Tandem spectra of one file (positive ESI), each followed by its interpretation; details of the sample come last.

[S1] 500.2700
strong (>30%): 86.0971 [C5H12N+] 110.0717 [C5H8N3+] 116.0710 [C5H10NO2+] 129.1025 [C6H13N2O+] 157.0973 [C7H13N2O2+] 272.1241 [C11H18N3O5+]
medium (5-30%): 84.0815 [C5H10N+] 156.0770 [C6H10N3O2+] 188.1647 [C10H22NO2+] 357.2131 [C16H29N4O5+]
Annotation: Ion C22H38N5O8+, likely [M+H]+ of C22H37N5O8; structure open. Confidence 0.98. Retention time: 3.9 min.

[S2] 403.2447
strong (>30%): 84.0814 [C5H10N+] 128.0708 [C6H10NO2+] 130.0864 [C6H12NO2+] 142.0864 [C7H12NO2+] 203.1027 [C8H15N2O4+] 403.2430 [C19H35N2O7+ precursor]
medium (5-30%): 82.0657 [C5H8N+] 86.0970 [C5H12N+] 98.0969 [C6H12N+] 116.0710 [C5H10NO2+]
Annotation: Formula C19H34N2O7 ([M+H]+), rings plus double bonds: 4. No structure assigned. Retention time: 3.8 min.

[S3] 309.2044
strong (>30%): 117.0550 [C5H9O3+]
medium (5-30%): 79.0549 [C6H7+] 81.0706 [C6H9+] 93.0705 [C7H9+] 95.0497 [C6H7O+] 109.0653 [C7H9O+] 123.0807 [C8H11O+] 153.0409 273.1847 [C18H25O2+ loss of 2 H2O] 291.1959 [C18H27O3+ loss of H2O]
Annotation: Tentative composition C18H29O4+. Confidence 0.74. Retention time: 4.4 min.

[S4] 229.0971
strong (>30%): 183.0918 [C12H11N2+ loss of CH2O2] 229.0973 [C13H13N2O2+ precursor]
medium (5-30%): 86.0970 116.0710
weak (<5%): 84.0814 129.1026 146.0600 147.1170 165.0911 188.0707 [C11H10NO2+ loss of C2H3N]
Annotation: Ion C13H13N2O2+, likely [M+H]+ of C13H12N2O2; structure open. Confidence 0.85. Retention time: 3.3 min.
Candidates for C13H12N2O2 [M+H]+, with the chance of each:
  CC1=NC(C(=O)O)Cc2c1[nH]c1ccccc21 0.43
  2-[1-(2-cyanoethyl)indol-3-yl]acetic acid, N#CCCn1cc(CC(=O)O)c2ccccc21 0.03
  not listed 0.54

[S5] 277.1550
strong (>30%): 144.0809 [C10H10N+] 277.1539 [C15H21N2O3+ precursor]
medium (5-30%): 84.0814 [C5H10N+] 128.0708 [C6H10NO2+] 146.0812 [C6H12NO3+] 156.1384 [C9H18NO+] 170.0965 [C12H12N+] 174.1489 186.0914 [C12H12NO+ loss of C3H9NO2] 259.1439 [C15H19N2O2+ loss of H2O]
Annotation: Ion C15H21N2O3+, likely [M+H]+ of C15H20N2O3; structure open. Class: Indoles and derivatives. Confidence 0.99. Retention time: 2.7 min.

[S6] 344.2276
strong (>30%): 89.0603 [C4H9O2+] 133.0861 [C6H13O3+] 327.2014 [C14H31O8+ loss of NH3]
medium (5-30%): 84.0814 86.0970 116.0709 177.1122 [C8H17O4+] 201.1234
weak (<5%): 130.0865 239.1489
Annotation: Ion formula C14H34NO8+; adduct and structure open. Class: Organooxygen compounds. Confidence 1.00. Retention time: 3.1 min.

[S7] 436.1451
strong (>30%): 134.0602 [C8H8NO+] 150.0551 [C8H8NO2+] 178.0500 [C9H8NO3+] 179.0341 [C9H7O4+] 196.0606 [C9H10NO4+] 220.0605 [C11H10NO4+] 238.0711 [C11H12NO5+]
medium (5-30%): 182.0449 [C8H8NO4+] 280.0818 400.1240 [C17H22NO10+ loss of 2 H2O]
Annotation: Ion formula C17H26NO12+; adduct and structure open. Confidence 1.00. Retention time: 2.8 min.

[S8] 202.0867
strong (>30%): 156.0809 [C11H10N+ loss of CH2O2] 160.0758 [C10H10NO+ loss of C2H2O] 184.0758 [C12H10NO+ loss of H2O] 202.0863 [C12H12NO2+ precursor]
medium (5-30%): 129.0701 [C10H9+ loss of C2H3NO2] 156.1748 170.0602 [C11H8NO+ loss of CH4O] 184.1696
weak (<5%): 138.0999 184.1323
Annotation: Level 4: C12H12NO2+. Retention time: 3.5 min.

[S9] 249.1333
strong (>30%): 121.1014 [C9H13+] 149.0961 [C10H13O+] 167.1067 [C10H15O2+ loss of CH6O4] 185.1173 [C10H17O3+ loss of CH2O2 + H2O]
medium (5-30%): 93.0704 [C7H9+] 107.0859 [C8H11+] 131.0856 [C10H11+] 139.1118 [C9H15O+] 195.1017 [C11H15O3+ loss of 3 H2O] 213.1120 [C11H17O4+ loss of 2 H2O]
Annotation: Ion C11H21O6+, likely [M+H]+ of C11H20O6; structure open. Confidence 0.80. Retention time: 3.7 min.
Candidates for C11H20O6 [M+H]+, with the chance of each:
  2,3-dihydroxyundecanedioic acid, O=C(O)CCCCCCCC(O)C(O)C(=O)O 0.42
  not listed 0.58

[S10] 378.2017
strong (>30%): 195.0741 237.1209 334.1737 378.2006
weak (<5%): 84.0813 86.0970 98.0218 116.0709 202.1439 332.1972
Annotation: No confident match or formula. Retention time: 3.6 min.

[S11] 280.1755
strong (>30%): 245.1384 [C12H21O5+ loss of H2O + NH3]
medium (5-30%): 120.0812 121.0844 121.1015 [C9H13+] 135.1169 [C10H15+] 139.1119 [C9H15O+] 163.1118 [C11H15O+] 181.1225 [C11H17O2+ loss of CH9NO4] 209.1176 [C12H17O3+ loss of H9NO3] 227.1279 [C12H19O4+ loss of 2 H2O + NH3]
Annotation: Ion C12H26NO6+, likely [M+NH4]+ of C12H22O6; structure open. Confidence 0.97. Retention time: 4.1 min.

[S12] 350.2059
strong (>30%): 138.0527 [C5H9NNaO2+] 253.1524 [C11H22N2NaO3+ loss of C5H7NO] 350.2058 [C16H29N3NaO4+ precursor]
medium (5-30%): 251.1005 [C10H16N2NaO4+ loss of C6H13N]
weak (<5%): 81.0342 [C5H5O+] 86.0970 [C5H12N+] 116.0709 [C5H10NO2+] 126.0551 [C6H8NO2+] 140.0684 [C5H11NNaO2+] 332.2056
Annotation: Ion C16H29N3NaO4+, likely [M+Na]+ of C16H29N3O4; structure open. Class: Carboxylic acids and derivatives. Confidence 0.95. Retention time: 2.8 min.
Candidates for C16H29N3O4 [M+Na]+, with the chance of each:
  Val-Leu-Pro, CC(C)CC(NC(=O)C(N)C(C)C)C(=O)N1CCCC1C(=O)O 0.22
  Val-Ile-Pro, CCC(C)C(NC(=O)C(N)C(C)C)C(=O)N1CCCC1C(=O)O 0.14
  not listed 0.64

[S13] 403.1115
strong (>30%): 152.0707 [C8H10NO2+] 161.0471 [C9H7NO2+•] 162.0550 [C9H8NO2+] 181.0496 [C9H9O4+] 198.0761 [C9H12NO4+] 207.0527 [C10H9NO4+•]
medium (5-30%): 86.0970 [C5H12N+] 174.1488 189.0421 [C10H7NO3+•] 339.0977 [C19H16FN2OS+ loss of CH2O2 + H2O]
Annotation: Precursor ion composition C20H20FN2O4S+; no structure assigned. Retention time: 2.9 min.

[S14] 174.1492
strong (>30%): 97.1016 [C7H13+ loss of C2H7NO2] 125.0963 [C8H13O+ loss of CH7NO] 142.1227 [C8H16NO+ loss of CH4O] 174.1489 [C9H20NO2+ precursor]
medium (5-30%): 79.0549 [C6H7+ loss of C3H13NO2] 83.0861 [C6H11+ loss of C3H9NO2] 107.0859 [C8H11+ loss of CH9NO2] 124.1123 [C8H14N+ loss of CH6O2] 145.0843 156.1383 [C9H18NO+ loss of H2O]
Annotation: Ion C9H20NO2+, likely [M+H]+ of C9H19NO2; structure open. Confidence 0.94. Retention time: 3.1 min.
Candidates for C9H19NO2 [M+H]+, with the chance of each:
  methyl 8-aminooctanoate, COC(=O)CCCCCCCN 0.26
  9-aminononanoic acid, NCCCCCCCCC(=O)O 0.05
  not listed 0.69

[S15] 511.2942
strong (>30%): 511.2922 [C23H44N4NaO5S+ precursor]
medium (5-30%): 84.0814 [C5H10N+] 112.1124 [C7H14N+] 129.1388 [C7H17N2+] 366.1339 437.2071 [C20H34N2NaO5S+ loss of C3H10N2] 494.2654 [C23H41N3NaO5S+ loss of NH3]
weak (<5%): 86.0970 [C5H12N+] 155.1179 [C8H15N2O+] 283.1035
Annotation: Formula only (level 4): C23H44N4O5S, [M+Na]+. Retention time: 2.9 min.

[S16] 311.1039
strong (>30%): 214.0510 [C7H13NNaO3S+ loss of C5H7NO] 311.1039 [C12H20N2NaO4S+ precursor]
medium (5-30%): 138.0527 [C5H9NNaO2+] 293.1862
weak (<5%): 81.0342 [C5H5O+] 84.0814 [C5H10N+] 86.0970 265.0998 293.1369 293.2223
Annotation: Ion C12H20N2NaO4S+, likely [M+Na]+ of C12H20N2O4S; structure open. Class: Carboxylic acids and derivatives. Confidence 0.96. Retention time: 3.5 min.
Candidates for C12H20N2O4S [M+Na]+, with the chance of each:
  CSCCC(NC(C)=O)C(=O)N1CCCC1C(=O)O (in silico) 0.17
  not listed 0.83

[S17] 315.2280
strong (>30%): 84.0814 [C5H10N+] 196.1697 [C12H22NO+] 201.1234 [C9H17N2O3+] 315.2272 [C16H31N2O4+ precursor]
medium (5-30%): 113.1077 [C6H13N2+] 130.0864 [C6H12NO2+] 155.1179 [C8H15N2O+] 156.1384 [C9H18NO+] 241.1911 [C13H25N2O2+ loss of C3H6O2] 259.2017 [C13H27N2O3+ loss of C3H4O]
Annotation: Ion C16H31N2O4+, likely [M+H]+ of C16H30N2O4; structure open. Class: Carboxylic acids and derivatives. Confidence 0.93. Retention time: 3.8 min.
Candidates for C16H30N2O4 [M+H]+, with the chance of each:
  CCCCCC(=O)CCNCCCCC(NC(C)=O)C(=O)O (in silico) 0.15
  not listed 0.85

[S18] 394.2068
strong (>30%): 202.1438 [C10H20NO3+] 376.1963 [C17H30NO8+ loss of H2O]
medium (5-30%): 97.0289 [C5H5O2+] 115.0393 [C5H7O3+] 120.0810 [C8H10N+] 146.0812 [C6H12NO3+] 219.1493 220.1544 [C10H22NO4+] 394.2029
weak (<5%): 84.0814 [C5H10N+]
Annotation: Level 4: C17H31NO9 | [M+H]+. Retention time: 2.7 min.

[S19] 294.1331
strong (>30%): 105.0703 [C8H9+] 206.1177 [C12H16NO2+ loss of C3H4O3]
medium (5-30%): 146.0965 [C10H12N+] 192.1019 [C11H14NO2+] 277.0755 294.1335 [C15H20NO5+ precursor]
weak (<5%): 135.0917 160.0758 188.1070 [C12H14NO+] 190.1228
Annotation: Ion C15H20NO5+, likely [M+H]+ of C15H19NO5; structure open. Confidence 0.82. Retention time: 3.3 min.

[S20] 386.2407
strong (>30%): 103.0395 [C4H7O3+]
medium (5-30%): 86.0971 87.0447 [C4H7O2+] 89.0603 [C4H9O2+] 116.0709 131.0706 [C6H11O3+] 133.0862 [C6H13O3+] 147.0653 [C6H11O4+] 207.1232 [C9H19O5+] 235.1177
Annotation: Ion C16H36NO9+, likely [M+NH4]+ of C16H32O9; structure open. Class: Carboxylic acids and derivatives. Confidence 0.95. Retention time: 3.9 min.

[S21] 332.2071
strong (>30%): 268.1906 [C15H26NO3+ loss of CH2O2 + H2O] 332.2076 [C16H30NO6+ precursor]
medium (5-30%): 85.0654 [C5H9O+] 146.0448 [C5H8NO4+] 184.1333 [C10H18NO2+] 314.1962 [C16H28NO5+ loss of H2O]
weak (<5%): 100.0397 [C4H6NO2+] 166.1227 [C10H16NO+] 250.1801 [C15H24NO2+ loss of CH6O4] 286.1652 [C14H24NO5+ loss of C2H6O]
Annotation: Ion C16H30NO6+, likely [M+H]+ of C16H29NO6; structure open. Confidence 0.98. Retention time: 3.4 min.

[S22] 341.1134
strong (>30%): 296.0918 [C17H14NO4+ loss of CH3NO] 324.0867 [C18H14NO5+ loss of NH3] 341.1137 [C18H17N2O5+ precursor]
medium (5-30%): 278.0812 [C17H12NO3+ loss of CH5NO2] 282.0760 [C16H12NO4+ loss of C2H5NO] 288.0651 [C18H10NO3+ loss of 2 H2O + NH3] 306.0761 [C18H12NO4+ loss of H2O + NH3]
weak (<5%): 147.0554 163.0390 254.0813 [C15H12NO3+ loss of C3H5NO2]
Annotation: Tentative composition C18H17N2O5+. Confidence 0.62. Retention time: 2.8 min.

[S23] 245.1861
strong (>30%): 86.0970 [C5H12N+] 146.1176 [C7H16NO2+ loss of C5H9NO]
medium (5-30%): 170.0964 173.0961 182.0964 191.1066 209.1172 216.1019 228.1019 245.1863 [C12H25N2O3+ precursor]
Annotation: Ion C12H25N2O3+, likely [M+H]+ of C12H24N2O3; structure open. Class: Carboxylic acids and derivatives. Confidence 0.96. Retention time: 3.7 min.

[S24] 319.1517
strong (>30%): 277.1295 [C13H17N4O3+ loss of CH2N2] 302.1247 [C14H16N5O3+ loss of NH3] 319.1519 [C14H19N6O3+ precursor]
medium (5-30%): 144.0808 [C10H10N+] 231.0764 [C12H11N2O3+ loss of C2H8N4] 233.1397 [C12H17N4O+ loss of C2H2N2O2] 259.1190 [C13H15N4O2+ loss of CH4N2O] 284.1137 [C14H14N5O2+ loss of H2O + NH3]
weak (<5%): 114.0917 [C6H12NO+] 260.1026
Annotation: Tentative composition C14H19N6O3+. Confidence 0.77. Retention time: 2.9 min.

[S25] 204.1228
strong (>30%): 123.0806 [C8H11O+ loss of CH7NO3] 141.0910 [C8H13O2+ loss of CH5NO2] 169.0859 [C9H13O3+ loss of H2O + NH3] 187.0965 [C9H15O4+ loss of NH3]
medium (5-30%): 79.0548 [C6H7+] 81.0705 [C6H9+] 95.0860 [C7H11+] 105.0703 [C8H9+ loss of CH9NO4] 151.0754 [C9H11O2+ loss of 2 H2O + NH3] 158.0998
Annotation: Ion formula C9H18NO4+; adduct and structure open. Confidence 1.00. Retention time: 3.4 min.

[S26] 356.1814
strong (>30%): 103.0395 [C4H7O3+] 310.1763 [C15H24N3O4+ loss of CH2O2] 356.1833 [C16H26N3O6+ precursor]
medium (5-30%): 86.0971 [C5H12N+] 116.0710 [C5H10NO2+] 147.0653 [C6H11O4+] 179.0817 [C9H11N2O2+] 207.0766 [C10H11N2O3+] 242.1136 [C10H16N3O4+] 338.1682
Annotation: Tentative composition C16H26N3O6+. Confidence 0.78. Retention time: 4.1 min.

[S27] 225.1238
strong (>30%): 136.1122 [C9H14N+ loss of C2H3NO3] 225.1234 [C11H17N2O3+ precursor]
medium (5-30%): 80.0501 [C5H6N+] 84.0814 [C5H10N+] 86.0970 [C5H12N+] 122.0239 [C6H4NO2+] 134.0966 [C9H12N+ loss of C2H5NO3] 152.0343 [C7H6NO3+ loss of C4H11N] 153.1386 [C9H17N2+ loss of C2O3] 181.1335 [C10H17N2O+ loss of CO2]
Annotation: Ion C11H17N2O3+, likely [M+H]+ of C11H16N2O3; structure open. Confidence 0.95. Retention time: 3.1 min.
Candidates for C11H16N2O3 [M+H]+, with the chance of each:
  NCCCCCn1c(C=O)ccc1C(=O)O (in silico) 0.12
  not listed 0.88

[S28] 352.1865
strong (>30%): 255.1315 [C10H20N2NaO4+ loss of C5H7NO] 352.1849 [C15H27N3NaO5+ precursor]
medium (5-30%): 84.0814 [C5H10N+] 120.0810 [C8H10N+] 138.0526 [C5H9NNaO2+] 162.0550 [C9H8NO2+] 166.0863 [C9H12NO2+] 211.1053 [C8H16N2NaO3+] 251.1366 [C11H20N2NaO3+] 308.1581 [C13H23N3NaO4+ loss of C2H4O]
Annotation: Ion C15H27N3NaO5+, likely [M+Na]+ of C15H27N3O5; structure open. Class: Carboxylic acids and derivatives. Confidence 0.98. Retention time: 2.7 min.

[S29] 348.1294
strong (>30%): 330.1193 [C14H20NO8+ loss of H2O] 348.1281 [C14H22NO9+ precursor]
medium (5-30%): 84.0814 [C5H10N+] 86.0970 [C5H12N+] 111.0445 [C6H7O2+] 116.0710 [C5H10NO2+] 132.0446 [C8H6NO+] 136.0619 244.1082 312.1058
Annotation: Formula C14H21NO9 ([M+H]+), rings plus double bonds: 5. No structure assigned. Retention time: 3.2 min.

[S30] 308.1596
strong (>30%): 211.1054 [C8H16N2NaO3+ loss of C5H7NO] 308.1577 [C13H23N3NaO4+ precursor]
medium (5-30%): 115.0869 [C5H11N2O+] 120.0810 [C8H10N+] 138.0527 [C5H9NNaO2+] 166.0862 [C9H12NO2+] 267.1679
weak (<5%): 84.0814 [C5H10N+] 86.0970 [C5H12N+] 154.0841 [C6H13NNaO2+]
Annotation: Ion C13H23N3NaO4+, likely [M+Na]+ of C13H23N3O4; structure open. Confidence 0.91. Retention time: 2.7 min.

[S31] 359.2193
strong (>30%): 128.0708 [C6H10NO2+] 140.0706 [C7H10NO2+] 155.1179 [C8H15N2O+] 200.1395 245.1132 [C10H17N2O5+] 359.2168 [C17H31N2O6+ precursor]
medium (5-30%): 84.0814 [C5H10N+] 86.0970 [C5H12N+] 142.0863 [C7H12NO2+] 203.1026 [C8H15N2O4+]
Annotation: Ion C17H31N2O6+, likely [M+H]+ of C17H30N2O6; structure open. Class: Carboxylic acids and derivatives. Confidence 0.94. Retention time: 3.6 min.

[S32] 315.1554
strong (>30%): 86.0970 [C5H12N+] 138.0551 [C7H8NO2+] 140.0707 [C7H10NO2+] 156.1385 [C9H18NO+] 166.0500 [C8H8NO3+] 183.0766 [C8H11N2O3+] 184.0606 [C8H10NO4+] 269.1502 [C13H21N2O4+ loss of CH2O2]
medium (5-30%): 84.0814 [C5H10N+] 156.0657 [C7H10NO3+]
Annotation: Ion formula C14H23N2O6+; adduct and structure open. Class: Carboxylic acids and derivatives. Confidence 0.99. Retention time: 3.9 min.

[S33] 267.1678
strong (>30%): 267.1675 [C12H24N2NaO3+ precursor]
medium (5-30%): 85.0402 [C3H5N2O+] 154.0839 [C6H13NNaO2+] 180.1020 [C10H14NO2+ loss of C2H10NNaO] 249.1083
weak (<5%): 84.0814 [C5H10N+] 86.0970 [C5H12N+] 120.0812 [C8H10N+] 221.1285 249.1574 [C12H22N2NaO2+ loss of H2O]
Annotation: Ion C12H24N2NaO3+, likely [M+Na]+ of C12H24N2O3; structure open. Class: Carboxylic acids and derivatives. Confidence 0.97. Retention time: 3.0 min.
Candidates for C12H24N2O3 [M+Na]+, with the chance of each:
  Leucylleucine, CC(C)CC(N)C(=O)NC(CC(C)C)C(=O)O 0.09
  H-Ile-Leu-OH, CCC(C)C(N)C(=O)NC(CC(C)C)C(=O)O 0.06
  not listed 0.85

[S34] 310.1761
strong (>30%): 264.1707 [C14H22N3O2+ loss of CH2O2] 292.1657 [C15H22N3O3+ loss of H2O] 310.1757 [C15H24N3O4+ precursor]
medium (5-30%): 110.0716 [C5H8N3+] 133.0762 [C8H9N2+] 151.0867 [C8H11N2O+] 175.1232 [C11H15N2+] 197.0902
weak (<5%): 84.0805 [C5H10N+] 246.1606 [C14H20N3O+ loss of CH2O2 + H2O]
Annotation: Ion C15H24N3O4+, likely [M+H]+ of C15H23N3O4; structure open. Confidence 0.70. Retention time: 3.0 min.

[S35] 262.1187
strong (>30%): 188.0705 [C11H10NO2+ loss of C2H6N2O] 205.0971 [C11H13N2O2+ loss of C2H3NO]
medium (5-30%): 85.0402 [C3H5N2O+] 130.0652 [C9H8N+] 132.0808 [C9H10N+] 146.0600 [C9H8NO+] 187.0866 [C11H11N2O+ loss of C2H5NO2] 216.1131 [C12H14N3O+ loss of CH2O2] 244.1080 [C13H14N3O2+ loss of H2O] 262.1189 [C13H16N3O3+ precursor]
Annotation: Ion formula C13H16N3O3+; adduct and structure open. Class: Carboxylic acids and derivatives. Confidence 1.00. Retention time: 2.7 min.

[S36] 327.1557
strong (>30%): 281.1496 [C14H21N2O4+ loss of CH2O2] 327.1552 [C15H23N2O6+ precursor]
medium (5-30%): 111.0556 [C5H7N2O+] 263.1390 [C14H19N2O3+ loss of CH2O2 + H2O]
weak (<5%): 84.0814 86.0969 99.0809 [C6H11O+] 157.0608 [C6H9N2O3+] 237.1599 309.1412
Annotation: Ion C15H23N2O6+, likely [M+H]+ of C15H22N2O6; structure open. Confidence 0.72. Retention time: 3.6 min.

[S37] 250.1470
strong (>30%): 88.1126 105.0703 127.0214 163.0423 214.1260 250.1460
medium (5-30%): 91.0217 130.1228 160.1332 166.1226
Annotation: No confident match or formula. Retention time: 2.9 min.

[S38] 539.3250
strong (>30%): 129.1388 [C7H17N2+] 191.0703 [C11H11O3+] 539.3244 [C30H43N4O5+ precursor]
medium (5-30%): 112.1124 [C7H14N+] 147.0441 [C9H7O2+] 204.1021 [C12H14NO2+] 247.1441 [C14H19N2O2+] 248.1281 [C14H18NO3+] 319.2015 [C18H27N2O3+] 375.2378
Annotation: Ion C30H43N4O5+, likely [M+H]+ of C30H42N4O5; structure open. Confidence 0.96. Retention time: 3.7 min.
Candidates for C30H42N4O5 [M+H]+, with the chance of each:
  COc1ccc(C=CC(=O)N2CCCCNCCCNC(c3ccc(O)cc3)CC(=O)NCCC2)cc1OC (in silico) 0.13
  not listed 0.87

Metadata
Species: Mus musculus
Mass spectrometer: Q Exactive
Preparation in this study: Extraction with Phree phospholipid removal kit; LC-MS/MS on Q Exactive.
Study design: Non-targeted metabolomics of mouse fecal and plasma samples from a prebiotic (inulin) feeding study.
Treatment: inulin prebiotic
Material: feces
Extract: Phree phospholipid removal kit
Title: Plasma and Fecal Samples
Repository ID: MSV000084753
